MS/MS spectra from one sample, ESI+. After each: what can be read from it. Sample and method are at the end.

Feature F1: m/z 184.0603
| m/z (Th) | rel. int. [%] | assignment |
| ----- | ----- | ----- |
| 138.055 | 100 | C7H8NO2+ (CH2O2 lost) |
| 184.060 | 96 | precursor |
| 113.964 | 41 |  |
| 131.974 | 14 |  |
| 141.959 | 13 |  |
| 159.969 | 11 |  |
| 72.937 | 8 |  |
| 156.066 | 4 | C7H10NO3+ (CO lost) |
| 110.060 | 3 |  |
| 90.948 | 3 |  |
Which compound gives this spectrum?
The ion is C8H10NO4+. Observed at 2.1 min.
Ranked candidates for C8H9NO4 [M+H]+: 2-(4-methyl-2,6-dioxo-3H-pyridin-1-yl)acetic acid, CC1=CC(=O)N(CC(=O)O)C(=O)C1 0.13; none of these 0.87

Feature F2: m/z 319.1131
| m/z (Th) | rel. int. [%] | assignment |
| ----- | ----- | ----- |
| 102.055 | 100 | C4H8NO2+ |
| 144.066 | 61 | C6H10NO3+ (C6H9NO5 lost) |
| 148.060 | 31 | C5H10NO4+ (C7H9NO4 lost) |
| 172.060 | 20 | C7H10NO4+ (C5H9NO4 lost) |
| 84.081 | 18 | C5H10N+ |
| 102.091 | 14 | C5H12NO+ |
| 130.050 | 13 | C5H8NO3+ (C7H11NO5 lost) |
| 144.101 | 12 | C7H14NO2+ (C5H5NO6 lost) |
| 128.071 | 9 | C6H10NO2+ (C6H9NO6 lost) |
| 84.044 | 9 | C4H6NO+ |
What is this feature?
Ion C12H19N2O8+, likely [M+H]+ of C12H18N2O8; structure open. Likely class: Carboxylic acids and derivatives. Observed at 2.1 min.

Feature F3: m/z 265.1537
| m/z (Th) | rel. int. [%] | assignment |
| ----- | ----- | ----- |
| 120.081 | 100 | C8H10N+ (C6H11NO3 lost) |
| 166.086 | 63 | C9H12NO2+ (C5H9NO lost) |
| 100.076 | 25 | C5H10NO+ (C9H11NO2 lost) |
| 84.081 | 20 | C5H10N+ (C9H11NO3 lost) |
| 150.078 | 11 |  |
| 219.113 | 11 | C12H15N2O2+ (C2H6O lost) |
| 202.039 | 10 |  |
| 202.086 | 9 | C12H12NO2+ (C2H9NO lost) |
| 70.065 | 9 | C4H8N+ (C10H13NO3 lost) |
| 82.065 | 9 | C5H8N+ (C9H13NO3 lost) |
Annotation?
Ion C14H21N2O3+, likely [M+H]+ of C14H20N2O3; structure open. Likely class: Carboxylic acids and derivatives. Observed at 2.2 min.
Ranked candidates for C14H20N2O3 [M+H]+: 2-[(4-amino-2-methylbutanoyl)amino]-3-phenylpropanoic acid, CC(CCN)C(=O)NC(Cc1ccccc1)C(=O)O 0.06; 2-(5-aminopentanoylamino)-3-phenylpropanoic acid, NCCCCC(=O)NC(Cc1ccccc1)C(=O)O 0.05; none of these 0.89

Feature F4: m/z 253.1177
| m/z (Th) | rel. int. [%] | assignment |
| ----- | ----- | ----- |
| 108.044 | 100 | C6H6NO+ (C6H11NO3 lost) |
| 253.118 | 85 | precursor |
| 208.097 | 72 | C11H14NO3+ (CH3NO lost) |
| 82.065 | 49 | C5H8N+ (C7H9NO4 lost) |
| 128.071 | 47 | C6H10NO2+ (C6H7NO2 lost) |
| 164.107 | 38 | C10H14NO+ (C2H3NO3 lost) |
| 236.091 | 27 | C12H14NO4+ (NH3 lost) |
| 84.081 | 23 | C5H10N+ (C7H7NO4 lost) |
| 69.034 | 22 | C4H5O+ (C8H12N2O3 lost) |
| 146.081 | 16 | C6H12NO3+ (C6H5NO lost) |
Annotation?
Best ion formula, uncertain: C12H17N2O4+. Observed at 2.3 min.

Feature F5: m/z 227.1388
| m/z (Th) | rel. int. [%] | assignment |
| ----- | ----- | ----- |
| 227.139 | 100 | precursor |
| 164.107 | 76 | C10H14NO+ (CH5NO2 lost) |
| 82.065 | 71 | C5H8N+ (C6H11NO3 lost) |
| 128.071 | 61 | C6H10NO2+ (C5H9NO lost) |
| 209.092 | 32 |  |
| 70.065 | 27 | C4H8N+ (C7H11NO3 lost) |
| 84.081 | 24 | C5H10N+ (C6H9NO3 lost) |
| 181.097 | 19 | C9H13N2O2+ (C2H6O lost) |
| 96.081 | 17 | C6H10N+ (C5H9NO3 lost) |
| 209.129 | 16 | C11H17N2O2+ (H2O lost) |
Annotation?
Best ion formula, uncertain: C11H19N2O3+. Observed at 2.4 min.

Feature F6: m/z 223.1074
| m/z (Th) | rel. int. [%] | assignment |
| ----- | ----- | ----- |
| 84.081 | 100 | C5H10N+ (C6H5NO3 lost) |
| 149.012 | 56 |  |
| 94.029 | 49 | C5H4NO+ (C6H11NO2 lost) |
| 134.096 | 46 | C9H12N+ (C2H3NO3 lost) |
| 130.086 | 43 | C6H12NO2+ (C5H3NO lost) |
| 178.086 | 26 | C10H12NO2+ (CH3NO lost) |
| 131.002 | 18 |  |
| 167.023 | 14 |  |
| 195.113 | 7 | C10H15N2O2+ (CO lost) |
| 141.959 | 7 |  |
What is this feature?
The ion is C11H15N2O3+. Likely class: Carboxylic acids and derivatives. Observed at 2.4 min.

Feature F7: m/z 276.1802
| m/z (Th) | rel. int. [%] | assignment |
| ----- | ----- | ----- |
| 85.028 | 100 | C4H5O2+ (C9H21NO3 lost) |
| 174.149 | 98 | C9H20NO2+ (C4H6O3 lost) |
| 276.180 | 65 | precursor |
| 159.065 | 49 | C7H11O4+ (C6H15NO lost) |
| 84.081 | 14 | C5H10N+ (C8H16O5 lost) |
| 60.081 | 11 | C3H10N+ |
| 116.071 | 8 | C5H10NO2+ (C8H16O3 lost) |
| 130.086 | 7 | C6H12NO2+ (C7H14O3 lost) |
| 177.007 | 7 |  |
| 86.096 | 7 | C5H12N+ (C8H14O5 lost) |
Best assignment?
[M+H]+ of CAR 6:0;O, C13H25NO5 (rule-based lipid annotation). Observed at 2.4 min.

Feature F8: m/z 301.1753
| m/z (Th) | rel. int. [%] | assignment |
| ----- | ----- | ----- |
| 301.175 | 100 | precursor |
| 255.170 | 70 | C13H23N2O3+ (CH2O2 lost) |
| 213.159 | 25 | C11H21N2O2+ (C3H4O3 lost) |
| 259.165 | 18 | C12H23N2O4+ (C2H2O lost) |
| 169.170 | 16 | C10H21N2+ (C4H4O5 lost) |
| 196.133 | 14 | C11H18NO2+ (C3H7NO3 lost) |
| 84.081 | 8 | C5H10N+ |
| 255.134 | 7 |  |
| 237.159 | 7 | C13H21N2O2+ (CH2O2 + H2O lost) |
| 167.154 | 6 | C10H19N2+ (C4H6O5 lost) |
What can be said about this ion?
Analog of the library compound (CC(=O)NC(CCCCNC(CC(C)C)C(=O)O)C(=O)O); mass difference -2.0157, -H2. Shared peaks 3, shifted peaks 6. That gives C14H24N2O5 ([M+H]+). The link is tentative. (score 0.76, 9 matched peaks). Observed at 2.4 min.

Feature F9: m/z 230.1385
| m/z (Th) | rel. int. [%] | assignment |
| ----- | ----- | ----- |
| 230.138 | 100 | precursor |
| 184.133 | 74 | C10H18NO2+ (CH2O2 lost) |
| 166.122 | 26 | C10H16NO+ (CH2O2 + H2O lost) |
| 194.117 | 13 | C11H16NO2+ (2 H2O lost) |
| 209.060 | 3 |  |
| 212.128 | 2 |  |
Annotation?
Ion C11H20NO4+, likely [M+H]+ of C11H19NO4; structure open. Observed at 2.4 min.
Ranked candidates for C11H19NO4 [M+H]+: 1-(5-carboxypentyl)pyrrolidine-2-carboxylic acid, O=C(O)CCCCCN1CCCC1C(=O)O 0.24; CC(C)CC(C(=O)O)N1CCCC1C(=O)O 0.13; O=C(O)CCCC(NC1CCCC1)C(=O)O 0.05; C=CCCCNC(CCCC(=O)O)C(=O)O (in silico) 0.03; none of these 0.55

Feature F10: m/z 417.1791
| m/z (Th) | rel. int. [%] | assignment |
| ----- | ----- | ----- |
| 247.111 | 100 | C10H19N2O3S+ (C7H10N2O3 lost) |
| 70.065 | 82 | C4H8N+ |
| 171.076 | 25 | C7H11N2O3+ |
| 155.081 | 24 | C7H11N2O2+ |
| 304.132 | 16 | C12H22N3O4S+ (C5H7NO2 lost) |
| 86.060 | 15 | C4H8NO+ |
| 127.087 | 14 | C6H11N2O+ |
| 116.071 | 14 | C5H10NO2+ |
| 143.081 | 13 | C6H11N2O2+ |
| 84.081 | 7 | C5H10N+ |
Annotation?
Ion C17H29N4O6S+, likely [M+H]+ of C17H28N4O6S; structure open. Observed at 2.5 min.
Ranked candidates for C17H28N4O6S [M+H]+: CSCCC(NC(=O)C1CCCN1C(=O)CNC(=O)C1CC(O)CN1)C(=O)O (in silico) 0.11; CSCCC(NC(=O)C1CCCN1C(=O)C1CC(O)CN1C(=O)CN)C(=O)O (in silico) 0.04; none of these 0.85

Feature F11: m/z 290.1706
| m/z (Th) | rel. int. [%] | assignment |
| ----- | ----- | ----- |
| 74.060 | 100 | C3H8NO+ |
| 86.096 | 90 | C5H12N+ |
| 189.123 | 86 | C8H17N2O3+ (C4H7NO2 lost) |
| 159.076 | 70 | C6H11N2O3+ (C6H13NO2 lost) |
| 131.081 | 66 | C5H11N2O2+ (C7H13NO3 lost) |
| 143.118 | 64 | C7H15N2O+ (C5H9NO4 lost) |
| 132.102 | 61 | C6H14NO2+ (C6H10N2O3 lost) |
| 84.044 | 18 | C4H6NO+ |
| 171.113 | 10 | C8H15N2O2+ (C4H9NO3 lost) |
| 113.071 | 10 | C5H9N2O+ (C7H15NO4 lost) |
Best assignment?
The ion is C12H24N3O5+. Likely class: Carboxylic acids and derivatives. Observed at 2.5 min.

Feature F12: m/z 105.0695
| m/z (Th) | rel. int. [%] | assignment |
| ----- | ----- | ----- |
| 105.070 | 100 | precursor |
| 79.054 | 19 | C6H7+ (C2H2 lost) |
| 103.054 | 15 |  |
| 95.049 | 6 |  |
| 53.039 | 3 | C4H5+ (C4H4 lost) |
| 77.038 | 1 | C6H5+ (C2H4 lost) |
What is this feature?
The ion is C8H9+. Observed at 2.5 min.

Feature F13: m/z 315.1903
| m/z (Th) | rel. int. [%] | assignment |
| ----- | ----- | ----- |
| 269.185 | 100 | C14H25N2O3+ (CH2O2 lost) |
| 315.191 | 96 | precursor |
| 259.165 | 50 | C12H23N2O4+ (C3H4O lost) |
| 213.160 | 38 | C11H21N2O2+ (C4H6O3 lost) |
| 196.133 | 28 | C11H18NO2+ (C4H9NO3 lost) |
| 169.170 | 17 | C10H21N2+ (C5H6O5 lost) |
| 84.081 | 8 | C5H10N+ |
| 214.144 | 8 | C11H20NO3+ (C4H7NO2 lost) |
| 167.154 | 7 | C10H19N2+ (C5H8O5 lost) |
| 297.181 | 7 | C15H25N2O4+ (H2O lost) |
Identity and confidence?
Ion C15H27N2O5+, likely [M+H]+ of C15H26N2O5; structure open. Observed at 2.5 min.

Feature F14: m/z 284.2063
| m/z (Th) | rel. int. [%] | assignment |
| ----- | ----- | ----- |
| 89.060 | 100 | C4H9O2+ (C8H21NO4 lost) |
| 133.086 | 86 | C6H13O3+ (C6H17NO3 lost) |
| 239.149 | 38 | C10H23O6+ (C2H7N lost) |
| 84.081 | 24 |  |
| 82.065 | 15 |  |
| 177.112 | 13 |  |
| 249.042 | 10 |  |
| 70.065 | 9 |  |
| 128.071 | 8 |  |
| 151.096 | 8 | C6H15O4+ (C6H15NO2 lost) |
Best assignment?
The ion is C12H30NO6+. Observed at 2.6 min.

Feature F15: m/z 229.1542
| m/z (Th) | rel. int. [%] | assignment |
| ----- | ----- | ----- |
| 116.071 | 100 | C5H10NO2+ (C6H11NO lost) |
| 86.096 | 55 | C5H12N+ (C6H9NO3 lost) |
| 209.060 | 13 |  |
| 164.984 | 11 |  |
| 199.008 | 9 |  |
| 70.065 | 8 | C4H8N+ (C7H13NO3 lost) |
| 229.155 | 7 | precursor |
| 154.981 | 5 |  |
| 188.000 | 4 |  |
What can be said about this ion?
Ion C11H21N2O3+, likely [M+H]+ of C11H20N2O3; structure open. Observed at 2.6 min.
Ranked candidates for C11H20N2O3 [M+H]+: Leucylproline, CC(C)CC(N)C(=O)N1CCCC1C(=O)O 0.18; H-Ile-Pro-OH, CCC(C)C(N)C(=O)N1CCCC1C(=O)O 0.12; none of these 0.70

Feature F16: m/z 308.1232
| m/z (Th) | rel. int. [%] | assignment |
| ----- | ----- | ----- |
| 244.108 | 100 | C13H14N3O2+ (CH2O2 + H2O lost) |
| 290.113 | 38 | C14H16N3O4+ (H2O lost) |
| 245.092 | 23 | C13H13N2O3+ (CH5NO2 lost) |
| 82.065 | 22 | C5H8N+ |
| 128.071 | 13 | C6H10NO2+ (C8H8N2O3 lost) |
| 163.050 | 11 | C8H7N2O2+ (C6H11NO3 lost) |
What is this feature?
Formula C14H17N3O5 ([M+H]+), rings plus double bonds: 8. No structure assigned. Observed at 2.6 min.

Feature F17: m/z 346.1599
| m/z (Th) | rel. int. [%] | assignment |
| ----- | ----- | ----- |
| 114.091 | 100 | C6H12NO+ |
| 170.045 | 49 | C7H8NO4+ (C7H16N2O3 lost) |
| 142.086 | 46 | C7H12NO2+ |
| 72.081 | 43 | C4H10N+ |
| 205.082 | 42 | C7H13N2O5+ (C7H11NO2 lost) |
| 90.055 | 32 | C3H8NO2+ |
| 187.071 | 29 | C7H11N2O4+ (C7H13NO3 lost) |
| 88.039 | 25 | C3H6NO2+ |
| 159.076 | 23 | C6H11N2O3+ (C8H13NO4 lost) |
| 124.039 | 15 | C6H6NO2+ |
What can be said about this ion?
Ion C14H24N3O7+, likely [M+H]+ of C14H23N3O7; structure open. Observed at 2.7 min.
Ranked candidates for C14H23N3O7 [M+H]+: CC(=O)NC(C(=O)NC(CC(=O)O)C(=O)NC(C)C(=O)O)C(C)C (in silico) 0.22; CC(=O)NC(C(=O)NC(C)C(=O)NC(CC(=O)O)C(=O)O)C(C)C 0.03; none of these 0.75

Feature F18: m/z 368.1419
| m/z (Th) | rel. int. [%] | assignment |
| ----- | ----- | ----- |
| 297.105 | 100 | C11H18N2NaO6+ (C3H5NO lost) |
| 368.142 | 37 | precursor |
| 156.027 | 18 | C4H7NNaO4+ |
| 279.094 | 11 | C11H16N2NaO5+ (C3H7NO2 lost) |
| 207.110 | 6 | C9H16N2NaO2+ (C5H7NO5 lost) |
| 84.081 | 6 | C5H10N+ |
| 70.065 | 5 | C4H8N+ |
| 182.081 | 5 | C9H12NO3+ (C5H11N2NaO4 lost) |
| 164.070 | 5 | C9H10NO2+ |
| 128.071 | 4 | C6H10NO2+ |
Identity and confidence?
Ion C14H23N3NaO7+, likely [M+Na]+ of C14H23N3O7; structure open. Another ion of the same compound would help confirm this. Observed at 2.7 min.

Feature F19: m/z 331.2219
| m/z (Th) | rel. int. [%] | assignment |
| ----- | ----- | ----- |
| 130.086 | 100 | C6H12NO2+ |
| 84.081 | 56 | C5H10N+ |
| 331.222 | 35 | precursor |
| 268.190 | 23 | C15H26NO3+ (CH5NO2 lost) |
| 202.086 | 15 |  |
| 128.070 | 14 | C6H10NO2+ |
| 266.149 | 9 |  |
| 114.055 | 5 | C5H8NO2+ |
| 312.155 | 5 |  |
| 184.133 | 4 | C10H18NO2+ (C6H13NO3 lost) |
Best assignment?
Ion C16H31N2O5+, likely [M+H]+ of C16H30N2O5; structure open. Observed at 2.7 min.
Ranked candidates for C16H30N2O5 [M+H]+: NCCCCC(NC(=O)CCCCCCCCC(=O)O)C(=O)O (in silico) 0.09; NC(CCCCNC(=O)CCCCCCCCC(=O)O)C(=O)O (in silico) 0.06; none of these 0.85

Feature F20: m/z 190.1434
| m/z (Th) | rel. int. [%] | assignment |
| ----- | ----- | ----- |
| 86.096 | 100 | C5H12N+ (C4H8O3 lost) |
| 190.144 | 26 | precursor |
| 144.138 | 18 | C8H18NO+ (CH2O2 lost) |
| 105.963 | 14 |  |
| 149.953 | 5 |  |
| 127.112 | 5 | C8H15O+ (CH5NO2 lost) |
| 149.012 | 5 |  |
| 109.101 | 4 |  |
| 167.963 | 3 |  |
Identity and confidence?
Ion C9H20NO3+, likely [M+H]+ of C9H19NO3; structure open. Likely class: Carboxylic acids and derivatives. Observed at 2.7 min.
Ranked candidates for C9H19NO3 [M+H]+: CCC(C)C(NC(C)CO)C(=O)O 0.15; CC(C)CC(NC(C)CO)C(=O)O 0.09; none of these 0.76

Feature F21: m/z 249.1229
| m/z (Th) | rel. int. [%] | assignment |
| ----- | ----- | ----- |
| 232.096 | 100 | C13H14NO3+ (NH3 lost) |
| 158.096 | 58 | C11H12N+ (C2H5NO3 lost) |
| 214.086 | 55 | C13H12NO2+ (H2O + NH3 lost) |
| 172.075 | 41 | C11H10NO+ (C2H7NO2 lost) |
| 144.081 | 25 | C10H10N+ (C3H7NO3 lost) |
| 188.070 | 16 | C11H10NO2+ (C2H7NO lost) |
| 168.081 | 14 | C12H10N+ (CH7NO3 lost) |
| 231.112 | 12 | C13H15N2O2+ (H2O lost) |
| 130.065 | 6 | C9H8N+ (C4H9NO3 lost) |
| 196.075 | 5 | C13H10NO+ (2 H2O + NH3 lost) |
Which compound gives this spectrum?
Ion C13H17N2O3+, likely [M+H]+ of C13H16N2O3; structure open. Observed at 2.7 min.
Ranked candidates for C13H16N2O3 [M+H]+: 2-amino-3-[2-(2-hydroxyethyl)-1H-indol-3-yl]propanoic acid, NC(Cc1c(CCO)[nH]c2ccccc12)C(=O)O 0.19; NC(CC12OCCC1Nc1ccccc12)C(=O)O 0.03; NC(CC12CCOC1Nc1ccccc12)C(=O)O 0.03; none of these 0.75

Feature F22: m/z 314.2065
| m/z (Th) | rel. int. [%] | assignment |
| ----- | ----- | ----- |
| 314.207 | 100 | precursor |
| 268.202 | 40 | C14H26N3O2+ (CH2O2 lost) |
| 156.077 | 23 | C6H10N3O2+ (C9H18O2 lost) |
| 110.071 | 21 | C5H8N3+ |
| 112.087 | 7 | C5H10N3+ |
| 84.081 | 5 | C5H10N+ |
| 95.060 | 5 | C5H7N2+ |
| 116.071 | 5 | C5H10NO2+ (C10H18N2O2 lost) |
| 270.217 | 4 | C14H28N3O2+ (CO2 lost) |
| 70.065 | 3 | C4H8N+ |
Which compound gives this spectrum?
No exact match. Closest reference: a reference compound, CCCCCCCCC(=O)NC(Cc1c[nH]cn1)C(=O)O ([M+H]+ 296.1969), shifted by +18.0106 (+H2O). 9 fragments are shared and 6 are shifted. That gives C15H28N3O4+. Probably water added: a hydrated form, or a less dehydrated ion of the same compound; the site is not known. The link is tentative. Observed at 2.7 min.

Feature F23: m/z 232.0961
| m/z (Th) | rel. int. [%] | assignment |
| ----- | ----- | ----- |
| 172.076 | 100 | C11H10NO+ (C2H4O2 lost) |
| 144.081 | 77 | C10H10N+ (C3H4O3 lost) |
| 214.086 | 47 | C13H12NO2+ (H2O lost) |
| 232.097 | 46 | precursor |
| 196.076 | 21 | C13H10NO+ (2 H2O lost) |
| 168.081 | 20 | C12H10N+ (CH2O2 + H2O lost) |
| 158.096 | 17 | C11H12N+ (C2H2O3 lost) |
| 202.086 | 7 | C12H12NO2+ (CH2O lost) |
| 170.096 | 5 | C12H12N+ (CH2O3 lost) |
| 188.071 | 5 | C11H10NO2+ (C2H4O lost) |
Annotation?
The ion is C13H14NO3+. Observed at 2.7 min.

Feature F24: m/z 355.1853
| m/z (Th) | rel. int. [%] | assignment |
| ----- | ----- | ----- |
| 323.160 | 100 | C16H23N2O5+ (CH4O lost) |
| 216.138 | 49 | C14H18NO+ (C3H9NO5 lost) |
| 261.159 | 40 | C15H21N2O2+ (C2H6O4 lost) |
| 84.081 | 38 | C5H10N+ |
| 305.149 | 33 | C16H21N2O4+ (CH6O2 lost) |
| 200.143 | 29 | C14H18N+ (C3H9NO6 lost) |
| 198.127 | 27 | C14H16N+ (C3H11NO6 lost) |
| 293.149 | 23 | C15H21N2O4+ (C2H6O2 lost) |
| 291.170 | 23 | C16H23N2O3+ (CH2O2 + H2O lost) |
| 337.175 | 18 | C17H25N2O5+ (H2O lost) |
Which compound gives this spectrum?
Ion C17H27N2O6+, likely [M+H]+ of C17H26N2O6; structure open. Observed at 2.7 min.

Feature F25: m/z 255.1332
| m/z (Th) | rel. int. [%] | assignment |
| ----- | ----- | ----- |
| 255.134 | 100 | precursor |
| 148.112 | 62 | C10H14N+ (C2H5NO4 lost) |
| 108.044 | 28 | C6H6NO+ (C6H13NO3 lost) |
| 84.081 | 26 | C5H10N+ (C7H9NO4 lost) |
| 130.086 | 21 | C6H12NO2+ (C6H7NO2 lost) |
| 211.144 | 19 | C11H19N2O2+ (CO2 lost) |
| 237.123 | 13 | C12H17N2O3+ (H2O lost) |
| 192.102 | 11 | C11H14NO2+ (CH5NO2 lost) |
| 209.128 | 7 | C11H17N2O2+ (CH2O2 lost) |
| 82.065 | 7 | C5H8N+ (C7H11NO4 lost) |
Which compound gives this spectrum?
Ion C12H19N2O4+, likely [M+H]+ of C12H18N2O4; structure open. Likely class: Carboxylic acids and derivatives. Observed at 2.8 min.
Ranked candidates for C12H18N2O4 [M+H]+: CCCCC(N)(C(=O)O)n1c(C=O)ccc1CO 0.05; Pyridosine, Cc1cc(=O)c(O)cn1CCCCC(N)C(=O)O 0.03; pyrraline, NC(CCCCn1c(C=O)ccc1CO)C(=O)O 0.03; none of these 0.89

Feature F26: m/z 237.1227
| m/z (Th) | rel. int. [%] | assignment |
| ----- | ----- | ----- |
| 84.081 | 100 | C5H10N+ (C7H7NO3 lost) |
| 108.044 | 93 | C6H6NO+ (C6H11NO2 lost) |
| 148.112 | 61 | C10H14N+ (C2H3NO3 lost) |
| 192.102 | 50 | C11H14NO2+ (CH3NO lost) |
| 130.086 | 35 | C6H12NO2+ (C6H5NO lost) |
| 168.051 | 17 |  |
| 69.070 | 13 | C5H9+ (C7H8N2O3 lost) |
| 120.081 | 11 | C8H10N+ (C4H7NO3 lost) |
| 177.992 | 9 |  |
| 166.086 | 8 | C9H12NO2+ (C3H5NO lost) |
Best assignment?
The ion is C12H17N2O3+. Observed at 2.8 min.

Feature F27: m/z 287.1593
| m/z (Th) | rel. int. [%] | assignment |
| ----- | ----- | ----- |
| 223.144 | 100 | C12H19N2O2+ (CH2O2 + H2O lost) |
| 224.128 | 63 | C12H18NO3+ (CH5NO2 lost) |
| 269.149 | 53 | C13H21N2O4+ (H2O lost) |
| 82.065 | 14 | C5H8N+ |
| 142.086 | 8 | C7H12NO2+ (C6H11NO3 lost) |
| 128.070 | 6 | C6H10NO2+ (C7H13NO3 lost) |
| 83.049 | 4 | C5H7O+ |
| 196.133 | 4 |  |
| 84.081 | 4 |  |
Annotation?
Ion C13H23N2O5+, likely [M+H]+ of C13H22N2O5; structure open. Observed at 2.8 min.

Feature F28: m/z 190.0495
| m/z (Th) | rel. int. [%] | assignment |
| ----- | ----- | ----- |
| 190.050 | 100 | precursor |
| 162.055 | 76 | C9H8NO2+ (CO lost) |
| 105.963 | 13 |  |
| 149.012 | 8 |  |
| 149.953 | 4 |  |
| 131.001 | 3 |  |
| 167.963 | 3 |  |
What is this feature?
Ion C10H8NO3+, likely [M+H]+ of C10H7NO3; structure open. Observed at 2.8 min.
Ranked candidates for C10H7NO3 [M+H]+: Kynurenic acid, O=C(O)c1cc(=O)c2ccccc2[nH]1 0.30; 8-hydroxy-2-quinolinecarboxylic acid, O=C(O)c1ccc2cccc(O)c2n1 0.07; none of these 0.63

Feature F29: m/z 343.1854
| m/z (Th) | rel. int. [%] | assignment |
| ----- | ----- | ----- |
| 279.170 | 100 | C15H23N2O3+ (CH2O2 + H2O lost) |
| 325.175 | 97 | C16H25N2O5+ (H2O lost) |
| 280.154 | 46 | C15H22NO4+ (CH5NO2 lost) |
| 128.071 | 26 | C6H10NO2+ |
| 116.071 | 24 | C5H10NO2+ |
| 200.037 | 22 |  |
| 84.081 | 15 | C5H10N+ |
| 82.065 | 9 | C5H8N+ |
| 261.160 | 8 | C15H21N2O2+ (CH6O4 lost) |
| 70.065 | 7 | C4H8N+ |
What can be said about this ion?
Ion C16H27N2O6+, likely [M+H]+ of C16H26N2O6; structure open. Observed at 2.8 min.

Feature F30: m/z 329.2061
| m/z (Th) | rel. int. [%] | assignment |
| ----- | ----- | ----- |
| 329.207 | 100 | precursor |
| 283.201 | 93 | C15H27N2O3+ (CH2O2 lost) |
| 259.165 | 91 | C12H23N2O4+ (C4H6O lost) |
| 213.160 | 45 | C11H21N2O2+ (C5H8O3 lost) |
| 196.133 | 33 | C11H18NO2+ (C5H11NO3 lost) |
| 169.170 | 17 | C10H21N2+ (C6H8O5 lost) |
| 214.144 | 12 | C11H20NO3+ (C5H9NO2 lost) |
| 311.196 | 7 | C16H27N2O4+ (H2O lost) |
| 84.081 | 7 | C5H10N+ |
| 152.143 | 6 | C10H18N+ (C6H11NO5 lost) |
Which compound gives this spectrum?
Ion C16H29N2O5+, likely [M+H]+ of C16H28N2O5; structure open. Observed at 2.8 min.
Ranked candidates for C16H28N2O5 [M+H]+: CCCC(=O)NC(CCCCCN1CCCC1C(=O)O)C(=O)O (in silico) 0.14; none of these 0.86

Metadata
Sample origin: Panthera leo
MS platform: Q Exactive
Study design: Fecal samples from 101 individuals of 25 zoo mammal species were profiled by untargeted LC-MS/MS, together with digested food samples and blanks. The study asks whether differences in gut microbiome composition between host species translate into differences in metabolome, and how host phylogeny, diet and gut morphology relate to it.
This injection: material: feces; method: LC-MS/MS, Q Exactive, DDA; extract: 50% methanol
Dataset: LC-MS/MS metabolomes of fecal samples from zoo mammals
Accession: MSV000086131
